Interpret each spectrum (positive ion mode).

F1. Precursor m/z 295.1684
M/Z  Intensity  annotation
81.0702  45  C6H9+
95.0492  30
107.0849  24
109.1014  33
111.0442  41  C6H7O2+
113.0598  26
119.0854  23
125.0596  35
145.1010  29
147.1163  20
157.1019  21
171.1176  126  C13H15+
185.1327  29
193.1021  40
195.1163  38
207.1165  140  C16H15+ (C4H8O2 lost)
209.1330  31
213.1636  26
213.8839  20
217.0852  21
219.1180  31
221.1323  83  C17H17+ (C3H6O2 lost)
231.1745  41
234.1407  37
249.1637  1000  C19H21+ (CH2O2 lost)
250.1670  91
295.1709  339  C20H23O2+ (precursor)
Interpretation: Composition C20H23O2+; not identified further. (p = 0.99). Retention 239 s.

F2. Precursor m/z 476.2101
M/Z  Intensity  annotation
66.9550  47
84.0448  50  C4H6NO+
86.0969  49  C5H12N+
95.0855  52  C7H11+
107.0854  56  C8H11+
117.8383  55
118.0316  67  C4H8NOS+
122.0269  1000  C3H8NO2S+
143.0848  61  C11H11+
161.0955  71  C11H13O+
164.0373  676  C5H10NO3S+
180.1009  67
193.1013  79  C15H13+
209.1337  60
249.1637  592  C19H21+
267.1740  681  C19H23O+
Interpretation: Composition C25H34NO6S+; not identified further. (p = 0.92). Retention 243 s.

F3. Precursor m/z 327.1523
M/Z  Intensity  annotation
58.0656  351  C3H8N+ dimethyliminium
86.0965  1000  C5H12N+
87.0998  24
240.0851  21  C15H14NS+ (C4H9NO lost)
254.0631  39  C15H12NOS+ (C4H11N lost)
327.1523  429  C19H23N2OS+ (precursor)
Interpretation: C19H22N2OS, seen as [M+H]+. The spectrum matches Acepromazine, CC(=O)c1ccc2c(c1)N(CCCN(C)C)c1ccccc1S2 (MSI level 2). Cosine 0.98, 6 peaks. Retention 245 s.

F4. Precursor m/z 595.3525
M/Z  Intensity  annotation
81.0450  27
110.0713  119  C5H8N3+
115.0210  75  C5H7OS+
122.0713  1000  C6H8N3+
123.0797  137
124.0428  108  C3H10NO2S+
124.0872  136
139.0981  67
144.0480  42  C6H10NOS+
149.0824  206
154.0435  61
167.0927  219  C7H11N4O+
209.1328  59
227.1430  26
281.1062  22
283.1217  48  C12H19N4O2S+
319.2418  21
337.2544  96
338.2551  25
345.1776  61  C15H21N8O2+
405.2323  22
437.2213  57
460.2886  67
461.2920  64  C25H38FN4O3+
577.3457  91  C28H46FN8O2S+ (H2O lost)
595.3522  126  C28H48FN8O3S+ (precursor)
Interpretation: Best formula C28H47FN8O3S as [M+H]+; not identified further. Retention 246 s.

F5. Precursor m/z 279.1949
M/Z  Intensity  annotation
56.9651  53
57.0703  41  C4H9+
67.0546  79  C5H7+
69.0700  63  C5H9+
72.9327  50
76.9253  51
81.0700  456  C6H9+
95.0853  52  C7H11+
105.0703  47  C8H9+
107.0856  55  C8H11+
133.1013  116  C10H13+
147.1169  64  C11H15+
149.0233  368
149.1333  52  C11H17+
151.1123  73  C10H15O+
159.1170  254  C12H15+
179.1066  66  C11H15O2+
208.1113  75
215.1800  1000  C16H23+ (CH2O2 + H2O lost)
216.1821  78
219.0573  66
243.1726  187
261.1848  334  C17H25O2+ (H2O lost)
Interpretation: Composition C17H27O3+; not identified further. (p = 0.99). Retention 248 s.

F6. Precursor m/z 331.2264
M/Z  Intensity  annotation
81.0701  538  C6H9+
83.0856  313  C6H11+
93.0697  317  C7H9+
95.0855  259  C7H11+
105.0699  216  C8H9+
107.0855  284  C8H11+
109.1010  301  C8H13+
121.1012  201  C9H13+
133.1011  223  C10H13+
135.1170  374  C10H15+
145.0647  428  C10H9O+
147.1169  417  C11H15+
149.0596  553  C9H9O2+
149.1327  327  C11H17+
151.0760  347  C9H11O2+
159.1167  302  C12H15+
161.1327  838  C12H17+
163.0753  692  C10H11O2+
175.1480  305  C13H19+
231.1382  403  C15H19O2+
253.1951  221  C19H25+ (C2H6O3 lost)
267.1753  344  C19H23O+ (C2H8O2 lost)
267.2095  369
285.1842  368  C19H25O2+ (C2H6O lost)
295.2046  248  C21H27O+ (2 H2O lost)
313.1788  313
313.2155  985  C21H29O2+ (H2O lost)
331.2269  1000  C21H31O3+ (precursor)
Interpretation: Ion C21H31O3+, likely [M+H]+ of C21H30O3; structure open. (p = 0.82). Retention 251 s.
Ranked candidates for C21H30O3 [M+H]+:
CC12CCC3C(CCC4CC(O)CCC43C)C1CC1OC(=O)C=C12 (in silico), p=10%
CC12CCC3C(CCC4CC(CC(=O)O)=CCC43C)C1CCC2=O, p=6%
CC12CCC(O)CC1=CCC1C2CCC2(C)C1CC1CC(=O)OC12, p=4%
CC12CC=CCC1CCC1C2CCC2(C)C(C(=O)C(=O)O)CCC12, p=4%
not listed, p=76%

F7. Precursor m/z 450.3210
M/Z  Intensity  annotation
60.0448  44  C2H6NO+
81.0701  45  C6H9+
95.0856  44  C7H11+
105.0700  44  C8H9+
107.0855  58  C8H11+
119.0858  39  C9H11+
121.1013  29  C9H13+
131.0853  32  C10H11+
133.1012  34  C10H13+
145.1010  54  C11H13+
147.1164  40  C11H15+
159.1171  52  C12H15+
199.1481  36  C15H19+
211.1477  27  C16H19+
213.1641  79  C16H21+
215.1790  27
227.1796  37  C17H23+
241.1953  41  C18H25+
245.1538  32  C16H21O2+
247.1685  27  C16H23O2+
261.1850  38  C17H25O2+
319.2431  39  C24H31+
337.2518  52  C24H33O+
355.2632  1000  C24H35O2+ (C2H9NO3 lost)
356.2667  143
373.2738  279  C24H37O3+ (C2H7NO2 lost)
374.2794  41
378.1544  27
Interpretation: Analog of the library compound (CC(CCC(=O)O)C1CCC2C3C(O)CC4CC(NCC(=O)O)CCC4(C)C3CC(O)C12C); mass difference -15.9949, -O. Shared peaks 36, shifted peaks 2. Formula C26H43NO5, [M+H]+. Suggests one oxygen fewer (a deoxy form). The link is tentative. Retention 258 s.

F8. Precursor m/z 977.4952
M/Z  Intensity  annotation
145.1011  21
159.1168  26
199.1482  23
213.1636  49  C16H21+
227.1790  26
241.1950  32
245.1537  28
247.1690  21
261.1842  21
319.2418  31
337.2522  48  C24H33O+
355.2633  1000  C24H35O2+
356.2666  104
373.2738  727  C24H37O3+
374.2772  78
Interpretation: Composition C48H81O16S2+; not identified further. (p = 1.00). Retention 259 s.
Ranked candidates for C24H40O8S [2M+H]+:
Cholic acid 3-sulfate, CC(CCC(=O)O)C1CCC2C3C(O)CC4CC(OS(=O)(=O)O)CCC4(C)C3CC(O)C12C, p=13%
not listed, p=87%

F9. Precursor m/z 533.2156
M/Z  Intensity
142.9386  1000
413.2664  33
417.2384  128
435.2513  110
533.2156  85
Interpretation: Unknown. Retention 265 s.

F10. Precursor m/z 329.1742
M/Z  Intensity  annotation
51.0558  32
71.9248  36
81.0702  53  C6H9+
95.0856  80  C7H11+
97.1005  46  C7H13+
107.0855  86  C8H11+
119.0859  50  C9H11+
163.0573  208
227.1065  161  C15H15O2+
236.1523  52
237.1639  639  C18H21+ (C2H4O4 lost)
242.0029  37
264.8752  55
265.1573  41
283.1698  1000  C19H23O2+ (CH2O2 lost)
284.1716  53
311.1620  40
329.1766  125  C20H25O4+ (precursor)
Interpretation: Composition C20H25O4+; not identified further. (p = 1.00). Retention 266 s.

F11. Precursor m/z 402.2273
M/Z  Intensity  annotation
90.0550  206  C3H8NO2+
109.1017  21
131.0858  169  C10H11+
133.1013  147  C10H13+
157.1006  31
239.1799  30
274.1427  37
285.1845  1000  C19H25O2+
286.1890  115
402.2277  77  C23H32NO5+ (precursor)
Interpretation: Tentative composition C23H32NO5+. (p = 0.72). Retention 289 s.

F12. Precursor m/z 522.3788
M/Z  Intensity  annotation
81.0700  51  C6H9+
86.0965  863  C5H12N+
87.1002  36
95.0857  36
101.0710  34
105.0698  36
109.1011  36
119.0855  35
121.1013  33
129.0655  192
130.0497  173  C5H8NO3+
132.1019  1000  C6H14NO2+
147.0761  255
147.1171  89  C11H15+
159.1171  109  C12H15+
161.1329  121  C12H17+
199.1477  39
209.1325  35
227.1802  37
319.2423  134
335.1905  98
337.2524  198
339.2688  51
381.2304  45
399.2395  456
468.3495  154
485.3373  103
486.3542  173
Interpretation: Ion C30H52NO6+, likely [M+H]+ of C30H51NO6; structure open. (p = 0.91). Retention 290 s.
Ranked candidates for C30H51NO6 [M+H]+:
CC(C)CC(NC(=O)CCC(C)C1CCC2C3C(O)C(O)C4CC(O)CCC4(C)C3CCC12C)C(=O)O (in silico), p=20%
Ile/Leu-gMCA, CCC(C)C(NC(=O)CCC(C)C1CCC2C3C(O)C(O)C4CC(O)CCC4(C)C3CCC12C)C(=O)O (in silico), p=3%
not listed, p=77%

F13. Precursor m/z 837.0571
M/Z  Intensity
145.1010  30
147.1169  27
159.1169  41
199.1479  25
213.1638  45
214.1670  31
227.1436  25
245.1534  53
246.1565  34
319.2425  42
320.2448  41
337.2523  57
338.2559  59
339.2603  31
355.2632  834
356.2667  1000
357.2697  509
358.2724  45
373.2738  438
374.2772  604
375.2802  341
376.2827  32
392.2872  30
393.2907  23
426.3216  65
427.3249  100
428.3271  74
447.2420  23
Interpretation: Not annotated. Retention 297 s.

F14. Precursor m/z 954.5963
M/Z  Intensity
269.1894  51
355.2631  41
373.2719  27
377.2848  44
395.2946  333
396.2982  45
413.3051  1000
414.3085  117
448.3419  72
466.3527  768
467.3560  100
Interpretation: Unassigned. Retention 298 s.

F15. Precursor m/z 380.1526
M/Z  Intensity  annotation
60.0448  206  C2H6NO+
67.0544  41  C5H7+
69.0701  26
74.0063  37
81.0700  27
84.0445  53  C4H6NO+
88.0394  68  C3H6NO2+
95.0859  35
97.1013  31
130.0500  349  C5H8NO3+
162.0221  660  C5H8NO3S+
219.0472  154  C12H11O2S+
221.0998  333  C13H17OS+
249.0940  1000  C14H17O2S+
250.0988  65
275.1102  102  C16H19O2S+
292.1356  59  C16H22NO2S+ (C3H4O3 lost)
321.1143  41  C17H21O4S+ (C2H5NO lost)
338.1422  41  C17H24NO4S+ (C2H2O lost)
Interpretation: Composition C19H26NO5S+; not identified further. (p = 0.91). Retention 304 s.

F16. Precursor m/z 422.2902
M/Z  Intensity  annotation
67.0545  66  C5H7+
69.0703  66  C5H9+
81.0700  126  C6H9+
91.9662  55
95.0855  228  C7H11+
105.0699  65  C8H9+
107.0858  100  C8H11+
109.1013  108  C8H13+
121.1011  72  C9H13+
135.1168  108  C10H15+
140.1471  48
147.1169  79  C11H15+
159.1172  79  C12H15+
194.2230  51
209.1316  83  C16H17+
223.1478  55  C17H19+
245.1536  70  C16H21O2+
315.2113  84
318.6944  53
333.2198  482
339.2321  74  C23H31O2+ (CH9NO3 lost)
351.2326  500  C24H31O2+ (H9NO3 lost)
352.2335  87
358.2433  60
369.2420  449  C24H33O3+ (2 H2O + NH3 lost)
387.2534  1000  C24H35O4+ (H2O + NH3 lost)
388.2558  90
Interpretation: Ion C24H40NO5+, likely [M+NH4]+ of C24H36O5; structure open. (p = 0.92). Retention 305 s.
Ranked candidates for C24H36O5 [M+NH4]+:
3a-7,12-diketo-cholanic-acid, CC(CCC(=O)O)C1CCC2C3C(=O)CC4CC(O)CCC4(C)C3CC(=O)C12C, p=19%
3alpha,12alpha-Dihydroxy-6-oxo-5beta-chol-7-en-24-oic Acid, CC(CCC(=O)O)C1CCC2C3=CC(=O)C4CC(O)CCC4(C)C3CC(O)C21C, p=7%
6,7-diketolithocholic acid, CC(CCC(=O)O)C1CCC2C3C(=O)C(=O)C4CC(O)CCC4(C)C3CCC12C, p=4%
2beta,3beta-Dihydroxy-6-oxo-5alpha-chol-7-en-24-oic acid, CC(CCC(=O)O)C1CCC2C3=CC(=O)C4CC(O)C(O)CC4(C)C3CCC21C, p=3%
not listed, p=67%

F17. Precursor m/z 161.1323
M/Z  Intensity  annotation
55.0547  32  C4H7+
67.0545  120  C5H7+ (C7H10 lost)
69.0701  24
76.0245  14
79.0543  38  C6H7+ (C6H10 lost)
81.0700  233  C6H9+ (C6H8 lost)
82.9513  15
84.9598  214
91.0542  245  C7H7+ (C5H10 lost)
93.0699  162  C7H9+ (C5H8 lost)
95.0855  97  C7H11+ (C5H6 lost)
102.9705  28
105.0699  660  C8H9+ (C4H8 lost)
106.0730  16
107.0854  82  C8H11+ (C4H6 lost)
107.8885  14
113.9638  65
116.0706  70
117.0694  18
118.0646  18
119.0855  552  C9H11+ (C3H6 lost)
133.1012  368  C10H13+ (C2H4 lost)
134.1044  22
137.9869  31
138.0343  89
138.9854  35
143.9969  22
161.1325  1000  C12H17+ (precursor)
Interpretation: Composition C12H17+; not identified further. (p = 0.99). Retention 309 s.

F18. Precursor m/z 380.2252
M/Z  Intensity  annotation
69.0703  110  C5H9+
75.0265  760  C3H7S+
81.0702  34
92.0529  292  C3H10NS+
95.0856  34
109.1011  22
111.1166  133  C8H15+
123.1172  23
135.0801  29
139.1117  142  C9H15O+
151.0755  1000  C9H11O2+
151.1125  22
172.0795  33
177.0915  105  C11H13O2+
182.1544  74  C11H20NO+
191.1066  488  C12H15O2+
194.1543  67  C12H20NO+
203.1069  103  C13H15O2+
205.1227  77  C13H17O2+
230.1574  812  C12H24NOS+
231.1610  66
242.1579  148  C13H24NOS+
243.1730  36
261.1850  30
271.1700  195  C18H23O2+
289.1794  98  C18H25O3+ (C3H9NS lost)
332.2211  37
380.2267  198  C21H34NO3S+ (precursor)
Interpretation: Ion C21H34NO3S+, likely [M+H]+ of C21H33NO3S; structure open. Class: Benzopyrans. (p = 0.99). Retention 325 s.
Ranked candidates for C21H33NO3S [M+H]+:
CSCCNC(=O)C(C)CCCC1(C)CCc2cc(O)c(C)c(C)c2O1 (in silico), p=21%
not listed, p=79%

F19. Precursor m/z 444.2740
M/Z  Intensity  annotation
86.0965  571  C5H12N+
131.0857  203  C10H11+
132.1020  358  C6H14NO2+
133.1009  150  C10H13+
157.1009  39
239.1787  71  C18H23+
285.1846  1000  C19H25O2+
286.1875  103
316.1905  42  C19H26NO3+
398.2693  89  C25H36NO3+ (CH2O2 lost)
Interpretation: Ion C26H38NO5+, likely [M+H]+ of C26H37NO5; structure open. (p = 0.87). Retention 326 s.
Ranked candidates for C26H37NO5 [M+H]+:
CCC(C)C(NC(=O)C(C)c1ccc2c(c1)CCC1C(C)(C(=O)O)CCCC21C)C(=O)O (in silico), p=10%
not listed, p=90%

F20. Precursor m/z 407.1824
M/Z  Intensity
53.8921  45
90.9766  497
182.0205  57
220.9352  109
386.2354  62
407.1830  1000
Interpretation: Unknown. Retention 377 s.

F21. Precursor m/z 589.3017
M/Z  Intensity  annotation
124.0757  57  C7H10NO+
180.1019  633  C10H14NO2+
271.1440  36
299.1382  1000  C17H19N2O3+
300.1406  76
303.1696  284  C17H23N2O3+
Interpretation: Composition C33H41N4O6+; not identified further. (p = 0.99). Retention 387 s.

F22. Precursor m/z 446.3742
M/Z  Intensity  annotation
57.0703  61  C4H9+
69.0702  98  C5H9+
83.0856  65  C6H11+
95.0855  35
111.1165  22
149.0959  47  C10H13O+
164.0832  338  C10H12O2+•
165.0911  1000  C10H13O2+
166.0942  123
177.0908  46  C11H13O2+
184.8888  136
191.1061  35
203.1062  43  C13H15O2+
205.1223  162  C13H17O2+
206.1261  22
242.8471  34
427.3562  57
428.3649  845  C27H46N3O+ (H2O lost)
429.3693  154
Interpretation: Best formula C27H47N3O2 as [M+H]+; not identified further. Retention 519 s.

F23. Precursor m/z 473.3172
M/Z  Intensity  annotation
57.0703  92  C4H9+
64.9777  77
80.9479  25
90.9765  44
107.9667  48
184.8887  265
200.9514  34
249.0670  226  C13H14O3P+
252.8749  84
269.8668  32
305.1291  406  C17H22O3P+
306.1326  29
320.8601  27
361.1927  1000  C21H30O3P+
362.1968  99
375.0529  22
417.2545  339  C25H38O3P+ (C4H8 lost)
473.3117  30
Interpretation: Ion C29H46O3P+, likely [M+H]+ of C29H45O3P; structure open. (p = 0.90). Retention 535 s.
Ranked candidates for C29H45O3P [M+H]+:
CC(C)(C)c1ccc(OP(C)(=O)Oc2ccc(C(C)(C)C)cc2C(C)(C)C)c(C(C)(C)C)c1, p=25%
bis(2,4-ditert-butylphenyl) methyl phosphite, COP(Oc1ccc(C(C)(C)C)cc1C(C)(C)C)Oc1ccc(C(C)(C)C)cc1C(C)(C)C, p=14%
Cc1cc(C(C)(C)C)c(OP(O)Oc2ccc(C(C)(C)C)cc2C(C)(C)C)c(C(C)(C)C)c1, p=11%
not listed, p=50%

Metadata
Source: Mus musculus
MS platform: Q Exactive
Preparation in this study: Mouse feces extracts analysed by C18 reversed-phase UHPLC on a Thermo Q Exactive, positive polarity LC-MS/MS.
Run details: medium: high-fat diet; genotype: Fpr1 knockout; material: feces
Title: SEED - Fpr1
